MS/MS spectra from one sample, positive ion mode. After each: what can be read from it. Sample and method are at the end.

{"id": 1, "parent_mz": 544.3356, "precursor_charge": "1+", "mzs": [544.337,485.264,441.240,339.290,176.993,172.169,146.982,134.045,121.101,109.101,104.107,95.086,86.097,83.086,81.070,71.073,69.070,67.054,60.081], "intensities": [66,331,11,73,11,11,182,23,11,10,1000,15,191,25,16,11,53,10,15], "assignment": ["C26H52NNaO7P+ precursor","C23H43NaO7P+ loss of C3H9N","","C21H39O3+","","","C2H5NaO4P+","","","C8H13+","C5H14NO+","C7H11+","C5H12N+","C6H11+","C6H9+","","","",""]}
-> LPC 18:1, C26H52NO7P, [M+Na]+ (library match). Double-bond position and branching are not determined. Eluted at 387 s.

{"id": 2, "parent_mz": 522.3555, "precursor_charge": "1+", "mzs": [522.356,504.346,339.289,184.073,125.000,104.107,86.097,71.073,60.081], "intensities": [100,44,15,1000,74,907,215,10,61], "assignment": ["C26H53NO7P+ precursor","C26H51NO6P+ loss of H2O","","C5H15NO4P+","C2H6O4P+","C5H14NO+","C5H12N+","","C3H10N+"]}
-> Fragments are those of a lysophosphatidylcholine. Mass fits LPC 18:1, C26H52NO7P, as [M+H]+. Eluted at 388 s.

{"id": 3, "parent_mz": 309.2425, "precursor_charge": "1+", "mzs": [309.242,277.216,165.127,161.132,147.117,139.112,135.117,133.101,121.101,119.086,109.101,107.085,105.070,95.086,95.049,93.070,91.054,83.086,81.070,79.054,69.070,67.055], "intensities": [294,1000,137,147,199,150,154,193,208,160,157,246,162,285,242,411,144,130,385,183,204,251], "assignment": ["C19H33O3+ precursor","C18H29O2+ loss of CH4O","C11H17O+ loss of C8H16O2","C12H17+ loss of C7H16O3","","C9H15O+ loss of C10H18O2","","","","C9H11+ loss of C10H22O3","C8H13+","C8H11+","C8H9+","C7H11+","C6H7O+","C7H9+","C7H7+","C6H11+","C6H9+","C6H7+","C5H9+","C5H7+"]}
-> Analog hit: FA 18:3;O | [M+H]+ | delta +14.0157 | +CH2. Likely C19H32O3, observed as [M+H]+. Suggests one more CH2 (methylated form or homolog). The link is tentative. Eluted at 388 s.

{"id": 4, "parent_mz": 263.2370, "precursor_charge": "1+", "mzs": [263.237,245.226,175.148,163.148,161.132,149.133,147.117,135.117,133.101,123.117,121.101,119.086,109.101,107.086,95.086,93.070,83.086,81.070,79.054,69.070,67.055,57.070], "intensities": [1000,448,99,150,128,185,172,189,182,208,263,141,350,169,646,172,120,543,103,108,324,96], "assignment": ["C18H31O+ precursor","C18H29+ loss of H2O","C13H19+ loss of C5H12O","C12H19+ loss of C6H12O","C12H17+ loss of C6H14O","C11H17+ loss of C7H14O","","","","C9H15+ loss of C9H16O","","C9H11+ loss of C9H20O","C8H13+ loss of C10H18O","C8H11+ loss of C10H20O","C7H11+ loss of C11H20O","C7H9+ loss of C11H22O","C6H11+ loss of C12H20O","C6H9+ loss of C12H22O","C6H7+ loss of C12H24O","C5H9+ loss of C13H22O","C5H7+ loss of C13H24O","C4H9+"]}
-> Composition C18H31O+; not identified further. Likely class: Fatty Acyls. Eluted at 389 s.

{"id": 5, "parent_mz": 179.1430, "precursor_charge": "1+", "mzs": [179.143,161.132,135.117,133.101,119.086,113.096,111.080,109.101,107.086,105.070,97.065,95.086,93.070,91.054,83.086,83.049,81.070,81.034,79.054,69.070,67.055,55.055], "intensities": [1000,271,106,276,380,122,109,131,118,255,366,736,421,386,176,304,793,149,502,129,648,162], "assignment": ["C12H19O+ precursor","C12H17+ loss of H2O","","","C9H11+ loss of C3H8O","C7H13O+ loss of C5H6","C7H11O+ loss of C5H8","C8H13+ loss of C4H6O","C8H11+ loss of C4H8O","C8H9+ loss of C4H10O","C6H9O+ loss of C6H10","C7H11+ loss of C5H8O","C7H9+ loss of C5H10O","C7H7+ loss of C5H12O","C6H11+ loss of C6H8O","C5H7O+ loss of C7H12","C6H9+ loss of C6H10O","C5H5O+ loss of C7H14","C6H7+ loss of C6H12O","C5H9+ loss of C7H10O","C5H7+ loss of C7H12O","C4H7+ loss of C8H12O"]}
-> Composition C12H19O+; not identified further. Eluted at 389 s.

{"id": 6, "parent_mz": 241.1951, "precursor_charge": "1+", "mzs": [241.195,213.164,199.148,185.132,173.133,171.117,161.133,159.117,157.101,147.117,145.101,143.086,133.102,131.086,129.070,121.101,117.070,105.070,91.054,81.070,69.070,57.070], "intensities": [1000,22,219,281,302,214,39,93,156,67,43,178,19,137,147,20,129,39,26,27,50,32], "assignment": ["C18H25+ precursor","C16H21+ loss of C2H4","C15H19+ loss of C3H6","C14H17+ loss of C4H8","C13H17+ loss of C5H8","C13H15+ loss of C5H10","C12H17+ loss of C6H8","C12H15+ loss of C6H10","C12H13+ loss of C6H12","","C11H13+ loss of C7H12","C11H11+ loss of C7H14","","C10H11+ loss of C8H14","C10H9+ loss of C8H16","","C9H9+ loss of C9H16","C8H9+ loss of C10H16","C7H7+ loss of C11H18","C6H9+ loss of C12H16","C5H9+ loss of C13H16","C4H9+ loss of C14H16"]}
-> Composition C18H25+; not identified further. Eluted at 390 s.

{"id": 7, "parent_mz": 281.2478, "precursor_charge": "1+", "mzs": [281.250,263.237,245.226,149.133,147.117,135.117,133.101,123.117,121.101,119.086,111.117,109.101,107.085,97.101,95.086,93.070,83.086,81.070,69.070,67.055,57.070,55.055], "intensities": [398,301,422,333,291,398,264,243,487,208,354,474,281,614,857,242,992,1000,808,459,264,350], "assignment": ["C18H33O2+ precursor","C18H31O+ loss of H2O","C18H29+ loss of 2 H2O","C11H17+ loss of C7H16O2","","","","C9H15+ loss of C9H18O2","","C9H11+ loss of C9H22O2","C8H15+ loss of C10H18O2","C8H13+ loss of C10H20O2","C8H11+ loss of C10H22O2","C7H13+ loss of C11H20O2","C7H11+ loss of C11H22O2","C7H9+ loss of C11H24O2","C6H11+ loss of C12H22O2","C6H9+","C5H9+","C5H7+","C4H9+","C4H7+"]}
-> Composition C18H33O2+; not identified further. Eluted at 390 s.

{"id": 8, "parent_mz": 227.1642, "precursor_charge": "1+", "mzs": [195.138,177.127,159.117,149.132,135.117,133.101,131.086,121.101,117.070,111.081,107.085,97.065,95.086,93.070,91.054,83.086,81.070,79.054,71.049,69.070,67.055,55.055], "intensities": [256,175,424,842,286,203,120,282,117,117,400,180,323,788,139,239,1000,227,302,279,716,148], "assignment": ["C12H19O2+ loss of CH4O","C12H17O+ loss of CH6O2","C12H15+ loss of CH8O3","C11H17+ loss of C2H6O3","","","C10H11+ loss of C3H12O3","","C9H9+ loss of C4H14O3","C7H11O+ loss of C6H12O2","C8H11+ loss of C5H12O3","C6H9O+ loss of C7H14O2","C7H11+ loss of C6H12O3","C7H9+ loss of C6H14O3","C7H7+ loss of C6H16O3","C6H11+ loss of C7H12O3","C6H9+ loss of C7H14O3","C6H7+ loss of C7H16O3","C4H7O+ loss of C9H16O2","C5H9+ loss of C8H14O3","C5H7+ loss of C8H16O3","C4H7+ loss of C9H16O3"]}
-> Composition C13H23O3+; not identified further. Likely class: Fatty Acyls. Eluted at 390 s.

{"id": 9, "parent_mz": 161.1325, "precursor_charge": "1+", "mzs": [161.132,159.117,133.101,131.086,119.086,117.070,107.086,105.070,95.086,95.049,93.070,91.054,83.086,81.070,79.054,69.070,67.055,55.055], "intensities": [1000,17,238,7,280,13,22,260,66,7,98,280,9,121,141,23,78,15], "assignment": ["C12H17+ precursor","","","","C9H11+ loss of C3H6","C9H9+ loss of C3H8","C8H11+ loss of C4H6","C8H9+ loss of C4H8","C7H11+ loss of C5H6","","C7H9+ loss of C5H8","C7H7+ loss of C5H10","","C6H9+ loss of C6H8","C6H7+ loss of C6H10","C5H9+ loss of C7H8","C5H7+ loss of C7H10","C4H7+ loss of C8H10"]}
-> Composition C12H17+; not identified further. Eluted at 391 s.

{"id": 10, "parent_mz": 245.2265, "precursor_charge": "1+", "mzs": [245.226,189.164,175.148,163.148,161.133,149.133,147.117,135.117,133.101,123.117,121.101,119.086,109.101,107.086,105.070,95.086,93.070,91.054,81.070,69.070,67.055,57.070], "intensities": [1000,130,215,141,260,139,257,124,295,69,169,222,120,116,159,213,125,115,186,69,97,65], "assignment": ["C18H29+ precursor","C14H21+ loss of C4H8","C13H19+ loss of C5H10","C12H19+ loss of C6H10","C12H17+ loss of C6H12","C11H17+ loss of C7H12","","","","C9H15+ loss of C9H14","","C9H11+ loss of C9H18","C8H13+ loss of C10H16","C8H11+ loss of C10H18","C8H9+ loss of C10H20","C7H11+ loss of C11H18","C7H9+ loss of C11H20","C7H7+ loss of C11H22","C6H9+ loss of C12H20","C5H9+ loss of C13H20","C5H7+ loss of C13H22","C4H9+ loss of C14H20"]}
-> Composition C18H29+; not identified further. Eluted at 392 s.

{"id": 11, "parent_mz": 299.2579, "precursor_charge": "1+", "mzs": [263.237,245.226,199.073,175.148,161.133,147.117,135.117,133.101,123.117,121.101,119.086,111.117,109.101,101.096,97.101,95.085,83.086,81.070,69.070,67.055,57.070,55.055], "intensities": [338,362,393,207,185,250,172,255,178,169,181,353,347,309,853,492,1000,502,901,173,893,615], "assignment": ["C18H31O+ loss of 2 H2O","C18H29+ loss of 3 H2O","","","C12H17+ loss of C6H18O3","","","","C9H15+ loss of C9H20O3","","C9H11+ loss of C9H24O3","C8H15+ loss of C10H20O3","C8H13+ loss of C10H22O3","C6H13O+ loss of C12H22O2","C7H13+","C7H11+","C6H11+","C6H9+","C5H9+","C5H7+","C4H9+","C4H7+"]}
-> Composition C18H35O3+; not identified further. Eluted at 393 s.

{"id": 12, "parent_mz": 259.2057, "precursor_charge": "1+", "mzs": [259.206,241.195,199.148,189.127,185.132,173.133,171.117,161.133,159.117,157.101,147.117,145.101,143.086,133.101,133.065,131.086,129.070,119.086,117.070,105.070,91.054,83.086], "intensities": [1000,268,108,664,151,187,168,291,164,148,237,262,190,147,117,175,154,135,200,368,113,110], "assignment": ["C18H27O+ precursor","C18H25+ loss of H2O","C15H19+ loss of C3H8O","C13H17O+ loss of C5H10","C14H17+ loss of C4H10O","C13H17+ loss of C5H10O","C13H15+ loss of C5H12O","C12H17+ loss of C6H10O","C12H15+ loss of C6H12O","C12H13+ loss of C6H14O","","C11H13+ loss of C7H14O","C11H11+ loss of C7H16O","","C9H9O+ loss of C9H18","C10H11+ loss of C8H16O","C10H9+ loss of C8H18O","C9H11+ loss of C9H16O","C9H9+ loss of C9H18O","C8H9+ loss of C10H18O","C7H7+ loss of C11H20O","C6H11+ loss of C12H16O"]}
-> Composition C18H27O+; not identified further. Eluted at 393 s.

{"id": 13, "parent_mz": 399.2507, "precursor_charge": "1+", "mzs": [399.252,299.162,243.100,225.089,199.073,143.010,125.000,101.096,98.984,83.086,59.050,57.070,55.055], "intensities": [43,348,23,22,1000,222,51,549,183,345,81,856,337], "assignment": ["C18H40O7P+ precursor","C12H28O6P+ (piece *OP(=O)(OCCOCCCC)OCCOCCCC)","","","C6H16O5P+","C2H8O5P+","C2H6O4P+","C6H13O+ (piece *CCOCCCC)","H4O4P+","C6H11+","C3H7O+","C4H9+ (piece *CCCC)","C4H7+"]}
-> [M+H]+ of C18H39O7P: Tri(butoxyethyl)phosphate, CCCCOCCOP(=O)(OCCOCCCC)OCCOCCCC. Eluted at 393 s.
Chance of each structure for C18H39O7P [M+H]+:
Tri(butoxyethyl)phosphate, CCCCOCCOP(=O)(OCCOCCCC)OCCOCCCC: 0.97
something else: 0.03

{"id": 14, "parent_mz": 464.3135, "precursor_charge": "1+", "mzs": [464.310,446.303,390.277,310.310,292.300,173.021,155.011,142.026,109.101,98.984,97.101,95.086,93.070,84.081,83.086,81.070,70.065,69.070,67.055,58.066,56.050,55.055], "intensities": [291,287,68,655,1000,28,55,29,52,53,47,74,31,91,33,78,44,48,57,30,22,26], "assignment": ["C23H47NO6P+ precursor","C23H45NO5P+ loss of H2O","C20H41NO4P+ loss of C3H6O2","C20H40NO+ loss of C3H7O5P","C20H38N+ loss of C3H9O6P","","C3H8O5P+","","C8H13+","H4O4P+","C7H13+","C7H11+","","C5H10N+","","C6H9+","C4H8N+","C5H9+","C5H7+","","",""]}
-> C23H47NO6P+; most likely C23H46NO6P as [M+H]+. No structure assigned. Eluted at 393 s.
Chance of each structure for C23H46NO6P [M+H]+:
CCCCCC=CCC=CCCCCCCCCNCCOP(=O)(O)OCC(O)CO (in silico): 0.13
something else: 0.87

{"id": 15, "parent_mz": 330.2638, "precursor_charge": "1+", "mzs": [312.254,237.221,219.210,149.133,135.117,121.101,111.117,109.101,107.085,97.101,97.065,95.086,93.070,83.086,81.070,79.054,76.040,71.086,69.070,67.055,57.070,55.055], "intensities": [169,71,73,38,118,133,33,54,52,117,34,75,48,119,92,35,1000,44,106,58,64,47], "assignment": ["C18H34NO3+ loss of H2O","C16H29O+ loss of C2H7NO3","C16H27+ loss of C2H9NO4","C11H17+ loss of C7H19NO4","","","C8H15+","C8H13+","C8H11+","C7H13+","C6H9O+","C7H11+","C7H9+","C6H11+","C6H9+","C6H7+","C2H6NO2+","C5H11+","C5H9+","C5H7+","C4H9+","C4H7+"]}
-> [M+H]+, C18H35NO4, CCCCCCCCCCCCCC(O)CC(=O)NCC(=O)O, 3-hydroxyhexadecanoyl glycine [level 2] Chain isomers are possible. Eluted at 394 s.

{"id": 16, "parent_mz": 424.3419, "precursor_charge": "1+", "mzs": [424.342,245.227,175.149,147.117,144.102,123.117,111.117,109.101,97.101,95.086,85.029,83.086,81.070,69.070,67.055,60.081,57.070,57.034,55.055], "intensities": [531,15,10,13,36,14,14,22,35,36,1000,52,28,74,14,137,10,14,33], "assignment": ["C25H46NO4+ precursor","","","","","","","","","","C4H5O2+","C6H11+","","C5H9+","","C3H10N+","","",""]}
-> Composition C25H46NO4+; not identified further. Eluted at 394 s.

{"id": 17, "parent_mz": 249.2212, "precursor_charge": "1+", "mzs": [249.221,231.211,165.127,151.112,135.117,133.101,123.117,121.101,109.101,107.086,105.070,97.101,95.086,95.049,93.070,83.049,81.070,81.034,79.054,69.070,67.055,55.055], "intensities": [1000,161,118,318,105,155,116,131,229,172,110,117,278,238,188,119,378,275,146,268,331,146], "assignment": ["C17H29O+ precursor","C17H27+ loss of H2O","C11H17O+ loss of C6H12","C10H15O+ loss of C7H14","","","C9H15+ loss of C8H14O","","C8H13+ loss of C9H16O","C8H11+ loss of C9H18O","C8H9+ loss of C9H20O","C7H13+ loss of C10H16O","C7H11+ loss of C10H18O","C6H7O+ loss of C11H22","C7H9+ loss of C10H20O","C5H7O+ loss of C12H22","C6H9+ loss of C11H20O","C5H5O+ loss of C12H24","C6H7+ loss of C11H22O","C5H9+ loss of C12H20O","C5H7+ loss of C12H22O","C4H7+ loss of C13H22O"]}
-> Composition C17H29O+; not identified further. Eluted at 395 s.

{"id": 18, "parent_mz": 187.1328, "precursor_charge": "1+", "mzs": [173.117,155.107,137.096,119.086,111.080,109.101,107.086,95.086,93.070,91.054,85.065,83.086,81.070,71.049,67.055,59.050,57.034,55.055], "intensities": [182,56,46,74,33,1000,14,71,32,37,34,67,67,38,651,48,18,35], "assignment": ["C9H17O3+ loss of CH2","C9H15O2+ loss of CH4O","C9H13O+ loss of CH6O2","C9H11+ loss of CH8O3","","C8H13+ loss of C2H6O3","","C7H11+ loss of C3H8O3","","","","C6H11+ loss of C4H8O3","C6H9+ loss of C4H10O3","","C5H7+ loss of C5H12O3","C3H7O+ loss of C7H12O2","",""]}
-> Composition C10H19O3+; not identified further. Eluted at 395 s.

{"id": 19, "parent_mz": 231.2107, "precursor_charge": "1+", "mzs": [231.211,189.164,175.148,161.133,149.133,147.117,135.117,133.101,123.117,121.101,119.086,109.101,107.086,105.070,95.086,93.070,91.054,81.070,79.054,69.070,67.055,55.055], "intensities": [1000,64,158,275,194,283,176,288,49,158,179,95,136,184,184,246,160,174,115,59,138,53], "assignment": ["C17H27+ precursor","C14H21+ loss of C3H6","C13H19+ loss of C4H8","C12H17+ loss of C5H10","C11H17+ loss of C6H10","","","","C9H15+ loss of C8H12","","C9H11+ loss of C8H16","C8H13+ loss of C9H14","C8H11+ loss of C9H16","C8H9+ loss of C9H18","C7H11+ loss of C10H16","C7H9+ loss of C10H18","C7H7+ loss of C10H20","C6H9+ loss of C11H18","C6H7+ loss of C11H20","C5H9+ loss of C12H18","C5H7+ loss of C12H20","C4H7+ loss of C13H20"]}
-> Composition C17H27+; not identified further. Eluted at 396 s.

{"id": 20, "parent_mz": 139.1117, "precursor_charge": "1+", "mzs": [139.112,131.974,121.101,116.972,113.964,98.984,97.065,95.086,95.049,93.070,91.054,83.086,83.049,81.070,79.054,72.937,69.070,69.034,67.055,57.034,56.965,55.055], "intensities": [477,51,88,106,132,59,203,142,55,405,65,117,1000,83,340,104,194,75,128,122,259,316], "assignment": ["C9H15O+ precursor","","","","","","C6H9O+ loss of C3H6","C7H11+ loss of C2H4O","C6H7O+ loss of C3H8","C7H9+ loss of C2H6O","C7H7+ loss of C2H8O","C6H11+ loss of C3H4O","C5H7O+ loss of C4H8","C6H9+ loss of C3H6O","C6H7+ loss of C3H8O","","C5H9+ loss of C4H6O","C4H5O+ loss of C5H10","C5H7+ loss of C4H8O","C3H5O+ loss of C6H10","","C4H7+ loss of C5H8O"]}
-> Composition C9H15O+; not identified further. Eluted at 397 s.

{"id": 21, "parent_mz": 133.1012, "precursor_charge": "1+", "mzs": [133.101,131.086,123.964,105.070,93.070,92.058,91.054,89.002,79.054,67.055,64.928,63.889,55.055], "intensities": [1000,55,29,807,16,19,658,15,43,42,46,10,30], "assignment": ["","","","C8H9+ loss of C2H4","","","C7H7+ loss of C3H6","","C6H7+ loss of C4H6","C5H7+ loss of C5H6","","",""]}
-> Composition C10H13+; not identified further. Eluted at 398 s.

{"id": 22, "parent_mz": 443.3518, "precursor_charge": "1+", "mzs": [443.351,425.345,231.138,205.122,191.106,177.091,165.091,149.096,137.096,123.117,121.101,119.085,109.101,107.086,97.101,95.086,93.070,83.086,81.070,69.070,57.070,55.055], "intensities": [83,39,34,52,39,39,1000,55,28,62,28,28,91,28,44,103,33,49,101,125,32,30], "assignment": ["C29H47O3+ precursor","","","C13H17O2+","","","C10H13O2+","C10H13O+","","C9H15+","","","C8H13+","","C7H13+","C7H11+","","C6H11+","C6H9+","C5H9+","",""]}
-> Composition C29H47O3+; not identified further. Likely class: Prenol lipids. Eluted at 399 s.

{"id": 23, "parent_mz": 401.3411, "precursor_charge": "1+", "mzs": [401.342,383.329,365.321,273.222,257.227,255.210,161.133,159.117,153.127,149.133,147.117,135.117,133.101,123.117,121.101,119.085,109.101,107.086,95.085,93.070,81.070,69.070], "intensities": [1000,204,157,690,191,211,319,123,466,134,201,385,122,113,260,164,751,266,214,143,306,333], "assignment": ["C27H45O2+ precursor","","C27H41+ loss of 2 H2O","C19H29O+ loss of C8H16O","C19H29+ loss of C8H16O2","C19H27+ loss of C8H18O2","C12H17+","C12H15+","C10H17O+","C11H17+","","","","C9H15+","","C9H11+","C8H13+","C8H11+","C7H11+","C7H9+","C6H9+","C5H9+"]}
-> Composition C27H45O2+; not identified further. Eluted at 401 s.

{"id": 24, "parent_mz": 359.2943, "precursor_charge": "1+", "mzs": [359.294,203.179,195.137,189.164,181.122,177.127,163.148,161.133,149.132,147.117,135.117,133.101,123.117,121.101,109.101,107.086,97.101,95.086,93.070,83.086,81.070,67.055], "intensities": [1000,133,246,152,174,155,302,133,658,218,953,156,218,560,535,459,130,722,320,160,490,179], "assignment": ["C24H39O2+ precursor","C15H23+ loss of C9H16O2","C12H19O2+ loss of C12H20","C14H21+ loss of C10H18O2","C11H17O2+ loss of C13H22","C12H17O+ loss of C12H22O","C12H19+ loss of C12H20O2","C12H17+ loss of C12H22O2","C11H17+","","","","C9H15+","","C8H13+","C8H11+","C7H13+","C7H11+","C7H9+","C6H11+","C6H9+","C5H7+"]}
-> Neutral formula C24H40O3 ([M+H-H2O]+); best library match Lithocholic acid, SMILES C1CC(O)CC2CCC3C(CCC4(C)C(C(C)CCC(=O)O)CCC34)C12C. Eluted at 402 s.

{"id": 25, "parent_mz": 225.1849, "precursor_charge": "1+", "mzs": [193.159,193.122,175.148,175.113,147.117,133.101,119.086,111.080,109.101,105.070,97.101,95.086,95.049,93.070,91.054,83.086,83.049,81.070,81.034,69.070,67.055,55.055], "intensities": [511,533,1000,224,354,312,326,265,398,222,358,610,386,270,233,628,201,426,734,294,246,277], "assignment": ["C13H21O+ loss of CH4O","","C13H19+ loss of CH6O2","","","","C9H11+ loss of C5H14O2","C7H11O+ loss of C7H14O","C8H13+ loss of C6H12O2","C8H9+ loss of C6H16O2","C7H13+ loss of C7H12O2","C7H11+ loss of C7H14O2","C6H7O+ loss of C8H18O","C7H9+ loss of C7H16O2","C7H7+ loss of C7H18O2","C6H11+ loss of C8H14O2","C5H7O+ loss of C9H18O","C6H9+ loss of C8H16O2","C5H5O+ loss of C9H20O","C5H9+ loss of C9H16O2","C5H7+ loss of C9H18O2","C4H7+ loss of C10H18O2"]}
-> Composition C14H25O2+; not identified further. Likely class: Fatty Acyls. Eluted at 402 s.

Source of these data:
Source given for the study: environmental samples
Acquired on: Q Exactive
Run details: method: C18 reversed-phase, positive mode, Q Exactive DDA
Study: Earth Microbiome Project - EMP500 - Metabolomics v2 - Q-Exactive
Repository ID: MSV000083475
